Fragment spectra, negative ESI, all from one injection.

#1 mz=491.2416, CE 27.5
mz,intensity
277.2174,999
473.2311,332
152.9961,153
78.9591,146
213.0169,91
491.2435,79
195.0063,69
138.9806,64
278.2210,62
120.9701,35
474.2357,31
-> Likely formula C23H41O9P ([M-H]-, ion C23H40O9P-). Estimated probability 0.93.
Peak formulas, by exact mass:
- 78.9591 = O3P-
- 138.9806 = C2H4O5P-
- 152.9961 = C3H6O5P-
- 195.0063 = C5H8O6P-
- 213.0169 = C5H10O7P-
- 277.2174 = C18H29O2-
- 473.2311 = C23H38O8P- loss of H2O
- 491.2435 = precursor

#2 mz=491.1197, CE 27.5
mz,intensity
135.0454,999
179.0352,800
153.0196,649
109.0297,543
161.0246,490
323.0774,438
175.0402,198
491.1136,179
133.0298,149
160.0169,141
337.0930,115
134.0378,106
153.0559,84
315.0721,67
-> Likely formula C23H24O12 ([M-H]-, ion C23H23O12-). Estimated probability 0.98.
Peak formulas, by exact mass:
- 109.0297 = C6H5O2-
- 133.0298 = C8H5O2-
- 134.0378 = C8H6O2-•
- 135.0454 = C8H7O2-
- 153.0196 = C7H5O4-
- 153.0559 = C8H9O3-
- 161.0246 = C9H5O3-
- 175.0402 = C10H7O3-
- 179.0352 = C9H7O4-
- 315.0721 = C13H15O9-
- 323.0774 = C15H15O8-
- 337.0930 = C16H17O8-

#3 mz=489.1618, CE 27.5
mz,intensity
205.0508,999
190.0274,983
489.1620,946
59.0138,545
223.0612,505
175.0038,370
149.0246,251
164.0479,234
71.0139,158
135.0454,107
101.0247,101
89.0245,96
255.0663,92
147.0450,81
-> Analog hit: Sibiricose A1 | COc1cc(C=CC(=O)OCC2OC(OC3(CO)OC(CO)C(O)C3O)C(O)C(O)C2O)cc(OC)c1O | [M-H]- | delta -58.0055 | -C2H2O2. Formula C21H30O13, [M-H]-. The scaffold is a hypothesis.
Peak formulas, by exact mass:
- 59.0138 = C2H3O2-
- 71.0139 = C3H3O2-
- 89.0245 = C3H5O3-
- 101.0247 = C4H5O3-
- 135.0454 = C8H7O2-
- 147.0450 = C9H7O2-
- 149.0246 = C8H5O3-
- 164.0479 = C9H8O3-•
- 190.0274 = C10H6O4-•
- 205.0508 = C11H9O4-
- 223.0612 = C11H11O5-
- 489.1620 = precursor

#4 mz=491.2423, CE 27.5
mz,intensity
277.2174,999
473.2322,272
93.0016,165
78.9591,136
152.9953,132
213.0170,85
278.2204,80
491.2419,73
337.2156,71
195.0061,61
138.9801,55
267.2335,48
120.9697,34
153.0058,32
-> Likely formula C23H41O9P ([M-H]-, ion C23H40O9P-). Likely class: Glycerophospholipids. Estimated probability 0.92.
Peak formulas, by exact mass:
- 78.9591 = O3P-
- 138.9801 = C2H4O5P-
- 152.9953 = C3H6O5P-
- 195.0061 = C5H8O6P-
- 213.0170 = C5H10O7P-
- 267.2335 = C17H31O2-
- 277.2174 = C18H29O2-
- 337.2156 = C16H34O5P-
- 473.2322 = C23H38O8P- loss of H2O
- 491.2419 = precursor

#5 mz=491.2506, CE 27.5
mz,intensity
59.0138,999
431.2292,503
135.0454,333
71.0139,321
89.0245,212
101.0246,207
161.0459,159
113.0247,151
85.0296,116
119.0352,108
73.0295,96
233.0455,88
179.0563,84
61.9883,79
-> Likely formula C21H36O9 ([M+CH3COO]-, ion C23H39O11-). Estimated probability 0.84.
Peak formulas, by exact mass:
- 59.0138 = C2H3O2-
- 71.0139 = C3H3O2-
- 73.0295 = C3H5O2-
- 85.0296 = C4H5O2-
- 89.0245 = C3H5O3-
- 101.0246 = C4H5O3-
- 113.0247 = C5H5O3-
- 119.0352 = C4H7O4-
- 135.0454 = C8H7O2-
- 161.0459 = C6H9O5-
- 179.0563 = C6H11O6-
- 233.0455 = C12H9O5-
- 431.2292 = C21H35O9- loss of C2H4O2

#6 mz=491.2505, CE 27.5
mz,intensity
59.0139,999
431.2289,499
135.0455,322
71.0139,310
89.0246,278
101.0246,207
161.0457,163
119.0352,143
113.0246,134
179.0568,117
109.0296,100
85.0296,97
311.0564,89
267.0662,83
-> Likely formula C21H36O9 ([M+CH3COO]-, ion C23H39O11-). Estimated probability 0.84.
Peak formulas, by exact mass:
- 59.0139 = C2H3O2-
- 71.0139 = C3H3O2-
- 85.0296 = C4H5O2-
- 89.0246 = C3H5O3-
- 101.0246 = C4H5O3-
- 109.0296 = C6H5O2-
- 113.0246 = C5H5O3-
- 119.0352 = C4H7O4-
- 135.0455 = C8H7O2-
- 161.0457 = C6H9O5-
- 179.0568 = C6H11O6-
- 267.0662 = C16H11O4-
- 431.2289 = C21H35O9- loss of C2H4O2

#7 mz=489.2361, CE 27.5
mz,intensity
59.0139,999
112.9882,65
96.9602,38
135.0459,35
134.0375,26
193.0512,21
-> The ion is C23H37O11-. Estimated probability 0.92.
Peak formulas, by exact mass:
- 59.0139 = C2H3O2-
- 112.9882 = C4HO4-

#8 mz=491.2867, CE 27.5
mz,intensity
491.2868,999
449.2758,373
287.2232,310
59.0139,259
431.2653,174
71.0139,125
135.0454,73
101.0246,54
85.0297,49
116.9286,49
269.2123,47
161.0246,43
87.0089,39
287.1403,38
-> The ion is C24H43O10-. Estimated probability 0.99.
Peak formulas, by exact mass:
- 59.0139 = C2H3O2-
- 71.0139 = C3H3O2-
- 85.0297 = C4H5O2-
- 87.0089 = C3H3O3-
- 101.0246 = C4H5O3-
- 135.0454 = C8H7O2-
- 161.0246 = C9H5O3-
- 269.2123 = C16H29O3-
- 287.2232 = C16H31O4-
- 431.2653 = C22H39O8- loss of C2H4O2
- 449.2758 = C22H41O9- loss of C2H2O
- 491.2868 = precursor

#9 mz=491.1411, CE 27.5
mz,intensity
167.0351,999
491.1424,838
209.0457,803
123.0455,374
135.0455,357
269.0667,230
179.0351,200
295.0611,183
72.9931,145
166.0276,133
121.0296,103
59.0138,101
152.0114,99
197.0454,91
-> The ion is C20H27O14-. Likely class: Tannins. Estimated probability 1.00.
Peak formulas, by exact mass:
- 59.0138 = C2H3O2-
- 72.9931 = C2HO3-
- 121.0296 = C7H5O2-
- 123.0455 = C7H7O2-
- 135.0455 = C8H7O2-
- 166.0276 = C8H6O4-•
- 167.0351 = C8H7O4-
- 179.0351 = C9H7O4-
- 197.0454 = C9H9O5-
- 209.0457 = C10H9O5-
- 269.0667 = C12H13O7-
- 295.0611 = C17H11O5-
- 491.1424 = precursor

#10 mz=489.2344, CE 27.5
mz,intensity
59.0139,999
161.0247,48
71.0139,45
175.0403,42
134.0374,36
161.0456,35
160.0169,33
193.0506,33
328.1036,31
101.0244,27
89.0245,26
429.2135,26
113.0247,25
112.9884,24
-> The ion is C23H37O11-. Estimated probability 0.92.
Peak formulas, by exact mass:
- 59.0139 = C2H3O2-
- 71.0139 = C3H3O2-
- 161.0247 = C9H5O3-
- 175.0403 = C10H7O3-

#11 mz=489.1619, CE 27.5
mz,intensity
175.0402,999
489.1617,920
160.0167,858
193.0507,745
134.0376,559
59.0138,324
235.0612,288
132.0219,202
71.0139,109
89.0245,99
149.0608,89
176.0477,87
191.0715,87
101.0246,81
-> The ion is C21H29O13-. Likely class: Fatty Acyls. Estimated probability 1.00.
Peak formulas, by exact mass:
- 59.0138 = C2H3O2-
- 71.0139 = C3H3O2-
- 89.0245 = C3H5O3-
- 101.0246 = C4H5O3-
- 134.0376 = C8H6O2-•
- 149.0608 = C9H9O2-
- 175.0402 = C10H7O3-
- 191.0715 = C11H11O3-
- 193.0507 = C10H9O4-
- 235.0612 = C12H11O5-
- 489.1617 = precursor

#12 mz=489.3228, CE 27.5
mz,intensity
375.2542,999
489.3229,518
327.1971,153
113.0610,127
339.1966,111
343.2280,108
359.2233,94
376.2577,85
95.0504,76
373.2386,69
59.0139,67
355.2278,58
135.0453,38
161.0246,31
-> Tentative composition C29H45O6-. Estimated probability 0.77.
Peak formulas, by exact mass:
- 59.0139 = C2H3O2-
- 95.0504 = C6H7O-
- 113.0610 = C6H9O2-
- 327.1971 = C21H27O3-
- 343.2280 = C22H31O3-
- 355.2278 = C23H31O3-
- 359.2233 = C22H31O4-
- 373.2386 = C23H33O4-
- 375.2542 = C23H35O4-
- 489.3229 = precursor

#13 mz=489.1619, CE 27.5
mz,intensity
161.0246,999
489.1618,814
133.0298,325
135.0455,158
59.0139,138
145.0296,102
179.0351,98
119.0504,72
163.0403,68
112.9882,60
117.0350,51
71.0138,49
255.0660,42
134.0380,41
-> The ion is C21H29O13-. Estimated probability 1.00.
Peak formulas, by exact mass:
- 59.0139 = C2H3O2-
- 71.0138 = C3H3O2-
- 112.9882 = C4HO4-
- 117.0350 = C8H5O-
- 119.0504 = C8H7O-
- 133.0298 = C8H5O2-
- 135.0455 = C8H7O2-
- 145.0296 = C9H5O2-
- 161.0246 = C9H5O3-
- 163.0403 = C9H7O3-
- 179.0351 = C9H7O4-
- 255.0660 = C15H11O4-
- 489.1618 = precursor

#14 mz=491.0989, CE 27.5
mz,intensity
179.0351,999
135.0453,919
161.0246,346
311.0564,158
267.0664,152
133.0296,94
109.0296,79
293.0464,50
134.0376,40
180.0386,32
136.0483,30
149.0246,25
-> Likely formula C26H20O10 ([M-H]-, ion C26H19O10-). Estimated probability 0.98.
Peak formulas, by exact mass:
- 109.0296 = C6H5O2-
- 133.0296 = C8H5O2-
- 135.0453 = C8H7O2-
- 161.0246 = C9H5O3-
- 179.0351 = C9H7O4-
- 267.0664 = C16H11O4-
- 293.0464 = C17H9O5-
- 311.0564 = C17H11O6-
Possible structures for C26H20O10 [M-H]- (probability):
- O=C(C=Cc1ccc2c(c1)OC(C(=O)O)C(c1ccc(O)c(O)c1)O2)OC=Cc1ccc(O)c(O)c1: 0.09
- O=C(O)C=Cc1ccc2c(c1)OC(c1cc(O)c(O)cc1C=CC(=O)O)C(c1ccc(O)c(O)c1)O2: 0.06
- O=C(C=Cc1ccc2c(c1)OC(c1ccc(O)c(O)c1)C(C(=O)O)O2)OC=Cc1ccc(O)c(O)c1: 0.05
- O=C(O)C=Cc1ccc(OC2Oc3ccc(C=CC(=O)O)cc3OC2c2ccc(O)c(O)c2)c(O)c1: 0.04
- something else: 0.76

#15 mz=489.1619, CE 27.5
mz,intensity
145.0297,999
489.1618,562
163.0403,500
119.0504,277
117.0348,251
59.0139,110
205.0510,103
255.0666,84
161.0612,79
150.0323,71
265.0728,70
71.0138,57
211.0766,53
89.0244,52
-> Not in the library, but it fragments like Glucopyranoside, beta-L-fructofuranosyl 6-O-[(2E)-3-(4-hydroxyphenyl)-1-oxo-2-propen-1-yl]- (O=C(C=Cc1ccc(O)cc1)OCC1OC(OC2(CO)OC(CO)C(O)C2O)C(O)C(O)C1O) offset by +2.0157 = +H2. So [M-H]- of C21H30O13.
Peak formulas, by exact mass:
- 59.0139 = C2H3O2-
- 71.0138 = C3H3O2-
- 89.0244 = C3H5O3-
- 117.0348 = C8H5O-
- 119.0504 = C8H7O-
- 145.0297 = C9H5O2-
- 161.0612 = C10H9O2-
- 163.0403 = C9H7O3-
- 205.0510 = C11H9O4-
- 265.0728 = C13H13O6-
- 489.1618 = precursor

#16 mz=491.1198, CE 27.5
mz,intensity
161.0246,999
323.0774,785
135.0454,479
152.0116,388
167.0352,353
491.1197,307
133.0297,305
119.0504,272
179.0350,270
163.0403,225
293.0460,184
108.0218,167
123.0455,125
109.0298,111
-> The ion is C23H23O12-. Estimated probability 1.00.
Peak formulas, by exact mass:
- 108.0218 = C6H4O2-•
- 109.0298 = C6H5O2-
- 119.0504 = C8H7O-
- 123.0455 = C7H7O2-
- 133.0297 = C8H5O2-
- 135.0454 = C8H7O2-
- 152.0116 = C7H4O4-•
- 161.0246 = C9H5O3-
- 163.0403 = C9H7O3-
- 167.0352 = C8H7O4-
- 179.0350 = C9H7O4-
- 293.0460 = C17H9O5-
- 323.0774 = C15H15O8-
- 491.1197 = precursor

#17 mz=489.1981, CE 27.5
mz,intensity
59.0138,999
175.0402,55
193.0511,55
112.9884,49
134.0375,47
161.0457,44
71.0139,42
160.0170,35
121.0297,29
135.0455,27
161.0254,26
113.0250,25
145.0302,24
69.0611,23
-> The ion is C22H33O12-. Estimated probability 0.99.
Peak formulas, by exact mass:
- 59.0138 = C2H3O2-
- 71.0139 = C3H3O2-
- 112.9884 = C4HO4-
- 161.0457 = C6H9O5-
- 175.0402 = C10H7O3-
- 193.0511 = C10H9O4-

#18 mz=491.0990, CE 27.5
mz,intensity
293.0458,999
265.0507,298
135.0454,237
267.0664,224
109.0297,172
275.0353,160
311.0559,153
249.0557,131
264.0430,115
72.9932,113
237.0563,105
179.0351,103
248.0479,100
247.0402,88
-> Tentative: Salvianolic acid C (C26H20O10, [M-H]-), O=C(C=Cc1ccc(O)c2oc(-c3ccc(O)c(O)c3)cc12)OC(Cc1ccc(O)c(O)c1)C(=O)O, or a close isomer.
Peak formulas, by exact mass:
- 72.9932 = C2HO3-
- 109.0297 = C6H5O2-
- 135.0454 = C8H7O2-
- 179.0351 = C9H7O4-
- 237.0563 = C15H9O3-
- 249.0557 = C16H9O3-
- 265.0507 = C16H9O4-
- 267.0664 = C16H11O4-
- 293.0458 = C17H9O5-
- 311.0559 = C17H11O6-

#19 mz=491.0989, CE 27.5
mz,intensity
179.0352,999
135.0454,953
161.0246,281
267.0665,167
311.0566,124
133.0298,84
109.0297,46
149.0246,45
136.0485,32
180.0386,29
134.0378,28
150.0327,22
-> Likely formula C26H20O10 ([M-H]-, ion C26H19O10-). Estimated probability 0.98.
Peak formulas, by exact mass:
- 109.0297 = C6H5O2-
- 133.0298 = C8H5O2-
- 135.0454 = C8H7O2-
- 149.0246 = C8H5O3-
- 161.0246 = C9H5O3-
- 179.0352 = C9H7O4-
- 267.0665 = C16H11O4-
- 311.0566 = C17H11O6-
Possible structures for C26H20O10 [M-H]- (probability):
- O=C(C=Cc1ccc2c(c1)OC(C(=O)O)C(c1ccc(O)c(O)c1)O2)OC=Cc1ccc(O)c(O)c1: 0.09
- O=C(O)C=Cc1ccc2c(c1)OC(c1cc(O)c(O)cc1C=CC(=O)O)C(c1ccc(O)c(O)c1)O2: 0.06
- O=C(C=Cc1ccc2c(c1)OC(c1ccc(O)c(O)c1)C(C(=O)O)O2)OC=Cc1ccc(O)c(O)c1: 0.05
- O=C(O)C=Cc1ccc(OC2Oc3ccc(C=CC(=O)O)cc3OC2c2ccc(O)c(O)c2)c(O)c1: 0.04
- something else: 0.76

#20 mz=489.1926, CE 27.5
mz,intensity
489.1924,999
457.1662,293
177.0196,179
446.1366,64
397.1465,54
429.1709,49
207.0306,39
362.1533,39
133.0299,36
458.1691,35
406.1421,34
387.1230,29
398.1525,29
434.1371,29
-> Formula only (level 4): ion C29H29O7-; adduct uncertain.
Peak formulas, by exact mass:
- 133.0299 = C8H5O2-
- 177.0196 = C9H5O4-
- 207.0306 = C10H7O5-
- 362.1533 = C23H22O4-•
- 387.1230 = C24H19O5-
- 406.1421 = C24H22O6-•
- 429.1709 = C27H25O5- loss of C2H4O2
- 446.1366 = C26H22O7-•
- 457.1662 = C28H25O6- loss of CH4O
- 489.1924 = precursor
